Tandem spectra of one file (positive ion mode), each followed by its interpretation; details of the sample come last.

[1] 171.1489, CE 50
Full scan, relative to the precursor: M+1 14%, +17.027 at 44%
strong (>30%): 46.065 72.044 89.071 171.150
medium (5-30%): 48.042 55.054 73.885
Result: C9H18N2O, seen as [M+H]+; assigned to 3-Cyclohexyl-1,1-dimethylurea, CN(C)C(=O)NC1CCCCC1. Likely class: Organic carbonic acids and derivatives. Confidence 0.90. Retention 12.9 min.
Structure candidates for C9H18N2O [M+H]+, most likely first: 3-Cyclohexyl-1,1-dimethylurea, CN(C)C(=O)NC1CCCCC1: 90% | something else: 10%

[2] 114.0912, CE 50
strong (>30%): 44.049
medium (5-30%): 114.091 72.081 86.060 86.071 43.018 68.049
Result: Ion formula C6H12NO+; adduct and structure open. Confidence 0.97. Retention 13.0 min.

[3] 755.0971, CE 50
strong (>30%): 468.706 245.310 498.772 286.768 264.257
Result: No annotation. Retention 13.0 min.

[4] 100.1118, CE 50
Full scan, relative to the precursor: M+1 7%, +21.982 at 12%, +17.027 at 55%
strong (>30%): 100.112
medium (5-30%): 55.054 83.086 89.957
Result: Ion formula C6H14N+; adduct and structure open. Confidence 1.00. Retention 12.9 min.

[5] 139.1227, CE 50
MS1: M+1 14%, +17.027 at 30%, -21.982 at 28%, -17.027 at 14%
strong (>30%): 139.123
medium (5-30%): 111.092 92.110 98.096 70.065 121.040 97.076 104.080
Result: Ion formula C8H15N2+; adduct and structure open. Confidence 0.99. Retention 13.0 min.

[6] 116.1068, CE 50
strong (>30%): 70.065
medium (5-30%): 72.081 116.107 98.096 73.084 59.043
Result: Ion formula C6H14NO+; adduct and structure open. Confidence 1.00. Retention 12.9 min.

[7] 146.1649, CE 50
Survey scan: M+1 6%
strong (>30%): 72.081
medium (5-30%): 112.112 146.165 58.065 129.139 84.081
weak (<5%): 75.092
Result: Level 2: spermidine | C7H19N3 | [M+H]+ | NCCCCNCCCN. Class: Organic nitrogen compounds / Organonitrogen compounds. Retention 12.9 min.

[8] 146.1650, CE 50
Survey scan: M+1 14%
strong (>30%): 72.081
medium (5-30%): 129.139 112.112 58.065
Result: C7H19N3, seen as [M+H]+; assigned to spermidine, NCCCCNCCCN. Likely class: Organonitrogen compounds. Confidence 0.91. Retention 13.0 min.
Structure candidates for C7H19N3 [M+H]+, most likely first: spermidine, NCCCCNCCCN: 91% | something else: 9%

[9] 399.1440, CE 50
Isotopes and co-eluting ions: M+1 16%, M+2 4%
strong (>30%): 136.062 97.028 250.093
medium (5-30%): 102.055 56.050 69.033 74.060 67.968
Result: Neutral formula C15H22N6O5S ([M+H]+); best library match S-adenosyl-L-methionine, SMILES NC(CC[S+](C)CC1OC(n2cnc3c(N)ncnc32)C(O)C1O)C(=O)[O-]. Class: 5-deoxyribonucleosides. Retention 12.9 min.

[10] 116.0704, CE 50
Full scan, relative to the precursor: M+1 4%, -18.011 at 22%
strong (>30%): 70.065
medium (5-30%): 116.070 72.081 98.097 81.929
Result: Ion formula C5H10NO2+; adduct and structure open. Likely class: Carboxylic acids and derivatives. May be an in-source fragment. Confidence 1.00. Retention 13.0 min.

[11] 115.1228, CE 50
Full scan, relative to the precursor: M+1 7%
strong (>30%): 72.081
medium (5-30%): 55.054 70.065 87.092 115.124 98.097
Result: C6H15N2+; most likely C6H14N2 as [M+H]+. No structure assigned. Confidence 0.74. Retention 12.9 min.
Structure candidates for C6H14N2 [M+H]+, most likely first: 2,4,5-trimethylimidazolidine, CC1NC(C)C(C)N1: 5% | 2-methyl-1,3-diazepane, CC1NCCCCN1: 4% | N'-ethenylbutane-1,4-diamine, C=CNCCCCN: 4% | 2-(aziridin-1-yl)-2-methylpropan-1-amine, CC(C)(CN)N1CC1: 3% | something else: 84%

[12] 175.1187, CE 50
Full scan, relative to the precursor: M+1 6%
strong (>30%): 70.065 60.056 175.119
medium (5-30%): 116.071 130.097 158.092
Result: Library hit: Arginine; C6H14N4O2; [M+H]+; N=C(N)NCCCC(N)C(=O)O. Class: Carboxylic acids and derivatives. Retention 13.0 min.

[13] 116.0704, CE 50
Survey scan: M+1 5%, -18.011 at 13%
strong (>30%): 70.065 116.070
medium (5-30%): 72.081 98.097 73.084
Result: Ion formula C5H10NO2+; adduct and structure open. Likely class: Carboxylic acids and derivatives. May be an in-source fragment. Confidence 1.00. Retention 13.0 min.

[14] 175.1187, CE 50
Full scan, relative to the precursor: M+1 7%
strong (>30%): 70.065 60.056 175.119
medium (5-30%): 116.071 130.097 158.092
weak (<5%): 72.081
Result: Neutral formula C6H14N4O2 ([M+H]+); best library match Arginine, SMILES N=C(N)NCCCC(N)C(=O)O. (Carboxylic acids and derivatives). Retention 13.0 min.

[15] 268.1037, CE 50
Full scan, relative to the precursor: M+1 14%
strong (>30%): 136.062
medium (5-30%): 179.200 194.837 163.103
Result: Ion formula C10H14N5O4+; adduct and structure open. Confidence 0.92. Retention 12.9 min.
Structure candidates for C10H13N5O4 [M+H]+, most likely first: 2-(hydroxymethyl)-5-(2-imino-1H-purin-9-yl)oxolane-3,4-diol, N=c1nc2c(c[nH]1)ncn2C1OC(CO)C(O)C1O: 15% | 2-(6-aminopurin-9-yl)oxane-3,4,5-triol, Nc1ncnc2c1ncn2C1OCC(O)C(O)C1O: 7% | Adenosine, Nc1ncnc2c1ncn2C1OC(CO)C(O)C1O: 6% | something else: 72%

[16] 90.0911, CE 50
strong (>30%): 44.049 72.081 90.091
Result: C4H12NO+; most likely C4H11NO as [M+H]+. No structure assigned. Likely class: Organonitrogen compounds. Confidence 0.99. Retention 13.0 min.
Structure candidates for C4H11NO [M+H]+, most likely first: 2-(ethylamino)ethanol, CCNCCO: 27% | Dimethylethanolamine, CN(C)CCO: 25% | 3-(methylamino)propan-1-ol, CNCCCO: 5% | something else: 43%

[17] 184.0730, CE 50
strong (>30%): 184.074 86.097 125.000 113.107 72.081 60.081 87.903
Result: Ion formula C5H15NO4P+; adduct and structure open. Confidence 1.00. Retention 13.0 min.

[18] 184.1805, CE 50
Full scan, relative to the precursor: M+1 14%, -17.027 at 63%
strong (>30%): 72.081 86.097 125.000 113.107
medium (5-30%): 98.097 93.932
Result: Ion formula C10H22N3+; adduct and structure open. Confidence 0.99. Retention 13.0 min.

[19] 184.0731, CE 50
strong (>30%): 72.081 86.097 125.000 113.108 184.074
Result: Ion formula C5H15NO4P+; adduct and structure open. Likely class: Organic phosphoric acids and derivatives. Confidence 1.00. Retention 12.9 min.

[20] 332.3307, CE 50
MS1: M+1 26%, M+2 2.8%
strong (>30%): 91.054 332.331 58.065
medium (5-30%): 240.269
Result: Benzyl-dimethyl-tetradecylammonium, CCCCCCCCCCCCCC[N+](C)(C)Cc1ccccc1 or a close isomer (C23H42N, [M]+). Likely class: Benzene and substituted derivatives. Confidence 0.96. Retention 12.9 min.
Structure candidates for C23H42N [M]+, most likely first: Benzyl-dimethyl-tetradecylammonium, CCCCCCCCCCCCCC[N+](C)(C)Cc1ccccc1: 96% | something else: 4%

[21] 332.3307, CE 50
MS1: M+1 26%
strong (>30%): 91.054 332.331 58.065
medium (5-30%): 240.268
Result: Ion formula C23H42N+; adduct and structure open. Likely class: Benzene and substituted derivatives. Confidence 1.00. Retention 13.0 min.

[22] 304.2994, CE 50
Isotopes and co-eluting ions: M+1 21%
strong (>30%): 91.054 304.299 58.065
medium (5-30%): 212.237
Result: Benzododecinium, CCCCCCCCCCCC[N+](C)(C)Cc1ccccc1 or a close isomer (C21H38N, [M]+). Likely class: Benzene and substituted derivatives. Confidence 0.97. Retention 12.9 min.
Structure candidates for C21H38N [M]+, most likely first: Benzododecinium, CCCCCCCCCCCC[N+](C)(C)Cc1ccccc1: 97% | something else: 3%

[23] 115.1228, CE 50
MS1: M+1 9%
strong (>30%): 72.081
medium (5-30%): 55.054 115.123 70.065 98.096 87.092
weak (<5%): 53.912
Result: C6H15N2+; most likely C6H14N2 as [M+H]+. No structure assigned. Confidence 0.74. Retention 13.0 min.
Structure candidates for C6H14N2 [M+H]+, most likely first: 2,4,5-trimethylimidazolidine, CC1NC(C)C(C)N1: 5% | 2-methyl-1,3-diazepane, CC1NCCCCN1: 4% | N'-ethenylbutane-1,4-diamine, C=CNCCCCN: 4% | 2-(aziridin-1-yl)-2-methylpropan-1-amine, CC(C)(CN)N1CC1: 3% | something else: 84%

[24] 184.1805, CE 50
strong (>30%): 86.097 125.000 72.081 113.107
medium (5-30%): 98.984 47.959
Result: Ion formula C10H22N3+; adduct and structure open. Confidence 0.98. Retention 13.0 min.

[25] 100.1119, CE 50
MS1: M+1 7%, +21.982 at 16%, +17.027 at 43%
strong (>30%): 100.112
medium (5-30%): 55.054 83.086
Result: Ion formula C6H14N+; adduct and structure open. Confidence 1.00. Retention 13.0 min.

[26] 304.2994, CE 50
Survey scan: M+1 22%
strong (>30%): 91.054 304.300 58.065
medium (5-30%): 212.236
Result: Benzododecinium, CCCCCCCCCCCC[N+](C)(C)Cc1ccccc1 or a close isomer (C21H38N, [M]+). Likely class: Benzene and substituted derivatives. Confidence 0.97. Retention 13.0 min.
Structure candidates for C21H38N [M]+, most likely first: Benzododecinium, CCCCCCCCCCCC[N+](C)(C)Cc1ccccc1: 97% | something else: 3%

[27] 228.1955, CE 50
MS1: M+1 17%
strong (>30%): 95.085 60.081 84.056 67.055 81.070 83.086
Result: Ion formula C13H26NO2+; adduct and structure open. Confidence 0.99. Retention 13.0 min.

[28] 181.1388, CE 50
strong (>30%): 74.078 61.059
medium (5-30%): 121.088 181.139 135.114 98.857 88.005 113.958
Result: Unknown. Retention 12.9 min.

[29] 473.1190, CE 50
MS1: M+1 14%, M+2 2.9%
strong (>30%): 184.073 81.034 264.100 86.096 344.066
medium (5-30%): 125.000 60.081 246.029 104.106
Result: C14H27N4O10P2+; most likely C14H26N4O10P2 as [M+H]+. No structure assigned. Likely class: Organooxygen compounds. Confidence 0.78. Retention 12.9 min.
Structure candidates for C14H26N4O10P2 [M+H]+, most likely first: C[N+](C)(C)CCOP(=O)(O)OP(=O)([O-])OCC1OC(n2ccc(N)nc2=O)CC1O: 31% | something else: 69%

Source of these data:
MS platform: Thermo Orbitrap Exploris 240
Run type: pooled QC
This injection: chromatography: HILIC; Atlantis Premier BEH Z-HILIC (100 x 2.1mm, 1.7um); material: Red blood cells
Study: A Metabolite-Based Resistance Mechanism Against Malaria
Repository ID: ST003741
